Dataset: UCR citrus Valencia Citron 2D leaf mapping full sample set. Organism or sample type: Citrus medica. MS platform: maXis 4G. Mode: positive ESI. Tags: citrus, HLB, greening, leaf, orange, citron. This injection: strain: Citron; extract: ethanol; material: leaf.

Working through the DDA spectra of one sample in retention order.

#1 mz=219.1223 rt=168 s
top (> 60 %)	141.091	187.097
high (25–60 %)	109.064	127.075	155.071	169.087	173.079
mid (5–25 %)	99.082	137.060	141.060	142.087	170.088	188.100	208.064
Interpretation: Likely formula C10H18O5 ([M+H]+, ion C10H19O5+). Estimated probability 0.96.
Peak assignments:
- 109.064 = C7H9O+
- 127.075 = C7H11O2+ loss of C3H8O3
- 137.060 = C8H9O2+ loss of C2H10O3
- 141.091 = C8H13O2+ loss of C2H6O3
- 155.071 = C8H11O3+ loss of C2H8O2
- 173.079 = C8H13O4+ loss of C2H6O
- 187.097 = C9H15O4+ loss of CH4O

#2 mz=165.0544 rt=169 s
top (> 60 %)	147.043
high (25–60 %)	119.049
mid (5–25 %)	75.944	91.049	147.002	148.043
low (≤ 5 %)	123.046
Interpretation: The ion is C9H9O3+. Estimated probability 1.00.
Peak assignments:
- 119.049 = C8H7O+ loss of CH2O2
- 147.043 = C9H7O2+ loss of H2O

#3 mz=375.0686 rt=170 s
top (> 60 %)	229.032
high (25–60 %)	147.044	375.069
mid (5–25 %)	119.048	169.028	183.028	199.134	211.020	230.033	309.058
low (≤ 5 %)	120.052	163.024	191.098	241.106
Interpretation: Likely formula C16H16O9 ([M+Na]+, ion C16H16NaO9+). Estimated probability 0.96.
Candidates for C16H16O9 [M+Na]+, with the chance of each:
- 0.10 COC(=O)C(CC(=O)O)C(OC(=O)C=Cc1ccc(O)cc1)C(=O)O (in silico)
- 0.09 COC(=O)CC(C(=O)O)C(OC(=O)C=Cc1ccc(O)cc1)C(=O)O
- 0.81 not listed
Peak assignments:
- 119.048 = C8H7O+
- 147.044 = C9H7O2+
- 163.024 = C5H7O6+
- 183.028 = C8H7O5+
- 211.020 = C7H8NaO6+
- 375.069 = C16H16NaO9+ (precursor)

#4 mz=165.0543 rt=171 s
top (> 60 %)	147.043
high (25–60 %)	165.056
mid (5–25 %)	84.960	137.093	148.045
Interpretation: The ion is C9H9O3+. Estimated probability 1.00.
Peak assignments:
- 147.043 = C9H7O2+ loss of H2O
- 165.056 = C9H9O3+ (precursor)

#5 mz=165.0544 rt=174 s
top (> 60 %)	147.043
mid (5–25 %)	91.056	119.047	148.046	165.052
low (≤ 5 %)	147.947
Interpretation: The ion is C9H9O3+. Estimated probability 1.00.
Peak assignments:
- 119.047 = C8H7O+ loss of CH2O2
- 147.043 = C9H7O2+ loss of H2O
- 165.052 = C9H9O3+ (precursor)

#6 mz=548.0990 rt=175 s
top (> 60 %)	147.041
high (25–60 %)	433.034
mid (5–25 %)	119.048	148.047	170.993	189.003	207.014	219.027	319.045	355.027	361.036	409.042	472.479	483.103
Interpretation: Unknown.

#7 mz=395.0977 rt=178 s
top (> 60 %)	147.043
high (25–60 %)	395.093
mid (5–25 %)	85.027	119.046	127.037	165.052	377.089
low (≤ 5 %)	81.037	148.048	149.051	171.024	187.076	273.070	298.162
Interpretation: The ion is C18H19O10+. Possibly formed in the source. Estimated probability 0.92.
Peak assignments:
- 85.027 = C4H5O2+
- 147.043 = C9H7O2+
- 187.076 = C12H11O2+
- 377.089 = C18H17O9+ loss of H2O
- 395.093 = C18H19O10+ (precursor)

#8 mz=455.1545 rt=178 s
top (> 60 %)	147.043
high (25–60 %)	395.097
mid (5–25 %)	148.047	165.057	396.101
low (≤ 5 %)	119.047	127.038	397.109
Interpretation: Likely formula C21H26O11 ([M+H]+, ion C21H27O11+). Class: Cinnamic acids and derivatives. Estimated probability 0.97.
Peak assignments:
- 119.047 = C8H7O+
- 127.038 = C6H7O3+
- 147.043 = C9H7O2+
- 395.097 = C18H19O10+ loss of C3H8O

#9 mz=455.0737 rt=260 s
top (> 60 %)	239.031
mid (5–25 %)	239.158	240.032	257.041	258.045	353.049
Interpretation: The ion is C24H16NaO8+. Class: Coumarins and derivatives. Estimated probability 0.99.
Peak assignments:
- 239.031 = C12H8NaO4+
- 257.041 = C12H10NaO5+

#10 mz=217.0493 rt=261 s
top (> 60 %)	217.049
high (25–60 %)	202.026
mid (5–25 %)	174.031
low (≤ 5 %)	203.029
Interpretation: Putatively Bergapten (C12H8O4, [M+H]+): COc1c2ccoc2cc2oc(=O)ccc12

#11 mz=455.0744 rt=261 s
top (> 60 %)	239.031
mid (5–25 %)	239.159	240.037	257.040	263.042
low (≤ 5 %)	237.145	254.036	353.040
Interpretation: The ion is C24H16NaO8+. Estimated probability 0.99.
Peak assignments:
- 257.040 = C12H10NaO5+

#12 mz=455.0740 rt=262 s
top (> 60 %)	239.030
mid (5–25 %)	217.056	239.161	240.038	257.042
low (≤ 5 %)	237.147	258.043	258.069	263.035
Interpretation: The ion is C24H16NaO8+. Estimated probability 0.99.
Peak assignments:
- 239.030 = C12H8NaO4+

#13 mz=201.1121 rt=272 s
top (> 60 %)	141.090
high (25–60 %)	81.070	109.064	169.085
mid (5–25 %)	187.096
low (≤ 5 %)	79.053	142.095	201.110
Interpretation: Likely formula C10H16O4 ([M+H]+, ion C10H17O4+). Estimated probability 0.99.
Candidates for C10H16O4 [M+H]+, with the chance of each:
- 0.21 dimethyl cyclohexanedicarboxylate, COC(=O)C1CCC(C(=O)OC)CC1
- 0.08 dimethyl cyclohexane-1,1-dicarboxylate, COC(=O)C1(C(=O)OC)CCCCC1
- 0.04 dimethyl (1R,2R)-cyclohexane-1,2-dicarboxylate, COC(=O)C1CCCCC1C(=O)OC
- 0.04 dimethyl 3-methylcyclopentane-1,1-dicarboxylate, COC(=O)C1(C(=O)OC)CCC(C)C1
- 0.63 not listed
Peak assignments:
- 81.070 = C6H9+
- 109.064 = C7H9O+ loss of C3H8O3
- 141.090 = C8H13O2+ loss of C2H4O2
- 169.085 = C9H13O3+ loss of CH4O
- 187.096 = C9H15O4+ loss of CH2
- 201.110 = C10H17O4+ (precursor)

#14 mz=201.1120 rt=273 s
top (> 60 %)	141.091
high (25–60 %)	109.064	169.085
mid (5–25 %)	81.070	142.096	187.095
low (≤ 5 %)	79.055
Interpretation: Likely formula C10H16O4 ([M+H]+, ion C10H17O4+). Estimated probability 0.99.
Candidates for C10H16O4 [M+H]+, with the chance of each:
- 0.21 dimethyl cyclohexanedicarboxylate, COC(=O)C1CCC(C(=O)OC)CC1
- 0.08 dimethyl cyclohexane-1,1-dicarboxylate, COC(=O)C1(C(=O)OC)CCCCC1
- 0.04 dimethyl (1R,2R)-cyclohexane-1,2-dicarboxylate, COC(=O)C1CCCCC1C(=O)OC
- 0.04 dimethyl 3-methylcyclopentane-1,1-dicarboxylate, COC(=O)C1(C(=O)OC)CCC(C)C1
- 0.63 not listed
Peak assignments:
- 81.070 = C6H9+
- 109.064 = C7H9O+ loss of C3H8O3
- 141.091 = C8H13O2+ loss of C2H4O2
- 169.085 = C9H13O3+ loss of CH4O
- 187.095 = C9H15O4+ loss of CH2

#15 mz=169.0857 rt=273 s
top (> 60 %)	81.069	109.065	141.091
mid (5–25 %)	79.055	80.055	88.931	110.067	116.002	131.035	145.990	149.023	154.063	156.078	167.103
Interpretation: The ion is C9H13O3+. Estimated probability 1.00.
Peak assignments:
- 79.055 = C6H7+ loss of C3H6O3
- 81.069 = C6H9+ loss of C3H4O3
- 109.065 = C7H9O+ loss of C2H4O2
- 141.091 = C8H13O2+ loss of CO

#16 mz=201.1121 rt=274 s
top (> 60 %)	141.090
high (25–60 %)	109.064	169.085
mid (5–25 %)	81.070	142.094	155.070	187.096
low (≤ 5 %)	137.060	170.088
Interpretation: Likely formula C10H16O4 ([M+H]+, ion C10H17O4+). Estimated probability 0.99.
Candidates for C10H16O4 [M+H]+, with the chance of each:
- 0.21 dimethyl cyclohexanedicarboxylate, COC(=O)C1CCC(C(=O)OC)CC1
- 0.08 dimethyl cyclohexane-1,1-dicarboxylate, COC(=O)C1(C(=O)OC)CCCCC1
- 0.04 dimethyl (1R,2R)-cyclohexane-1,2-dicarboxylate, COC(=O)C1CCCCC1C(=O)OC
- 0.04 dimethyl 3-methylcyclopentane-1,1-dicarboxylate, COC(=O)C1(C(=O)OC)CCC(C)C1
- 0.63 not listed
Peak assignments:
- 81.070 = C6H9+
- 109.064 = C7H9O+ loss of C3H8O3
- 141.090 = C8H13O2+ loss of C2H4O2
- 155.070 = C8H11O3+ loss of C2H6O
- 169.085 = C9H13O3+ loss of CH4O
- 187.096 = C9H15O4+ loss of CH2

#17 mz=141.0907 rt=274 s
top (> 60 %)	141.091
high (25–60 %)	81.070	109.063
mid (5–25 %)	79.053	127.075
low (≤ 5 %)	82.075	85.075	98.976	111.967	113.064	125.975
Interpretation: The ion is C8H13O2+. Estimated probability 1.00.
Peak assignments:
- 79.053 = C6H7+ loss of C2H6O2
- 81.070 = C6H9+ loss of C2H4O2
- 109.063 = C7H9O+ loss of CH4O
- 127.075 = C7H11O2+ loss of CH2
- 141.091 = C8H13O2+ (precursor)

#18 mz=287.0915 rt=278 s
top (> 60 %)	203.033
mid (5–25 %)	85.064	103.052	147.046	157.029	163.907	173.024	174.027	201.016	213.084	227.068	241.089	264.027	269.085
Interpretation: Likely formula C16H14O5 ([M+H]+, ion C16H15O5+). Class: Coumarins and derivatives. Estimated probability 0.96.
Peak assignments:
- 85.064 = C5H9O+
- 203.033 = C11H7O4+ loss of C5H8O
- 227.068 = C14H11O3+ loss of C2H4O2

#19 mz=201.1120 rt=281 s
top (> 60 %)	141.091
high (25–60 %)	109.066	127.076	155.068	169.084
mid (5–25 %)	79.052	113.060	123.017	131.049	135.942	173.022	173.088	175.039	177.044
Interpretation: The ion is C10H17O4+. Estimated probability 0.96.
Candidates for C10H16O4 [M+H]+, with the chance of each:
- 0.16 dimethyl cyclohexanedicarboxylate, COC(=O)C1CCC(C(=O)OC)CC1
- 0.05 dimethyl 3,4-dimethylhex-3-enedioate, COC(=O)CC(C)=C(C)CC(=O)OC
- 0.79 not listed
Peak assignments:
- 113.060 = C6H9O2+ loss of C4H8O2
- 127.076 = C7H11O2+ loss of C3H6O2
- 131.049 = C9H7O+ loss of CH10O3
- 141.091 = C8H13O2+ loss of C2H4O2
- 169.084 = C9H13O3+ loss of CH4O

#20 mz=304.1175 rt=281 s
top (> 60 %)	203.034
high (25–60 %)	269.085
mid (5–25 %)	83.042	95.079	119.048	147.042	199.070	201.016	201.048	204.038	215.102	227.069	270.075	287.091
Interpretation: The ion is C16H18NO5+. Estimated probability 1.00.
Peak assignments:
- 119.048 = C8H7O+
- 203.034 = C11H7O4+
- 227.069 = C14H11O3+ loss of C2H7NO2
- 270.075 = C15H12NO4+ loss of CH6O
- 287.091 = C16H15O5+ loss of NH3
